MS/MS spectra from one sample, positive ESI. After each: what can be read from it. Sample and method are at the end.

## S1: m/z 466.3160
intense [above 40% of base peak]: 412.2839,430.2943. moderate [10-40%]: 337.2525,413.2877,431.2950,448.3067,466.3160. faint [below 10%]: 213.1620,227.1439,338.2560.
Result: Neutral formula C26H43NO6 ([M+H]+); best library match glycocholic acid, SMILES CC(CCC(=O)NCC(=O)O)C1CCC2C3C(O)CC4CC(O)CCC4(C)C3CC(O)C12C. Retention time: 4.4 min.
Assigned peaks: 213.1620 C16H21+ | 337.2525 C24H33O+ (C2H11NO5 lost) | 412.2839 C26H38NO3+ (3 H2O lost) | 430.2943 C26H40NO4+ (2 H2O lost) | 466.3160 C26H44NO6+ (precursor)

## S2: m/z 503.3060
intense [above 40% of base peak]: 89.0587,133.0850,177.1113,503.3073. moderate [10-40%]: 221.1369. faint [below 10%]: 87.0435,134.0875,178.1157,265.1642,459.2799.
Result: Level 2: undecaethylene glycol | C22H46O12 | [M+H]+ | C(O)COCCOCCOCCOCCOCCOCCOCCOCCOCCOCCO. Retention time: 3.1 min.
Assigned peaks: 87.0435 C4H7O2+ | 89.0587 C4H9O2+ (piece *CCOCCO) | 133.0850 C6H13O3+ (piece *CCOCCOCCO) | 221.1369 C10H21O5+ (piece *CCOCCOCCOCCOCCO) | 265.1642 C12H25O6+ (piece *CCOCCOCCOCCOCCOCCO) | 503.3073 C22H47O12+ (precursor)

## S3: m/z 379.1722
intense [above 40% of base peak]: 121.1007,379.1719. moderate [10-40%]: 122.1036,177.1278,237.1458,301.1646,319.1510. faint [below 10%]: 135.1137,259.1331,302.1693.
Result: Likely formula C18H28O7 ([M+Na]+, ion C18H28NaO7+). Estimated probability 0.93. Retention time: 4.7 min.
Assigned peaks: 121.1007 C9H13+ | 259.1331 C16H19O3+ (C2H9NaO4 lost) | 301.1646 C15H25O6+ (C3H3NaO lost) | 319.1510 C16H24NaO5+ (C2H4O2 lost) | 379.1719 C18H28NaO7+ (precursor)

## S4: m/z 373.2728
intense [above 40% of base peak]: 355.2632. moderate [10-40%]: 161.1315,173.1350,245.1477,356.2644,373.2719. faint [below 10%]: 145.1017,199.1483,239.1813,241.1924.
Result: Ion formula C24H37O3+; adduct and structure open. Likely class: Steroids and steroid derivatives. Estimated probability 0.98. Retention time: 4.8 min.
Assigned peaks: 161.1315 C12H17+ | 199.1483 C15H19+ (C9H18O3 lost) | 241.1924 C18H25+ (C6H12O3 lost) | 355.2632 C24H35O2+ (H2O lost) | 373.2719 C24H37O3+ (precursor)

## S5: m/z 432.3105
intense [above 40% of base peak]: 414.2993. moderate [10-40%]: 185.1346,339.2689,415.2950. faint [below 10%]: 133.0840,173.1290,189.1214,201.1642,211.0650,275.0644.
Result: Ion formula C26H42NO4+; adduct and structure open. Estimated probability 1.00. Retention time: 4.2 min.
Assigned peaks: 414.2993 C26H40NO3+ (H2O lost)

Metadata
Source: Homo sapiens
Instrument: maXis impact HD
Study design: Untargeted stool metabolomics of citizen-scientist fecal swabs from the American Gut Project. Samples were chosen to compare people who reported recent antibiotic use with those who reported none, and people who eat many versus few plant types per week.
Extract: 90% ethanol-water
Material: stool (fecal swab)
Method: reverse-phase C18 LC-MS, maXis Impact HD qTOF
Project: American Gut Phase 1 - Metabolomics
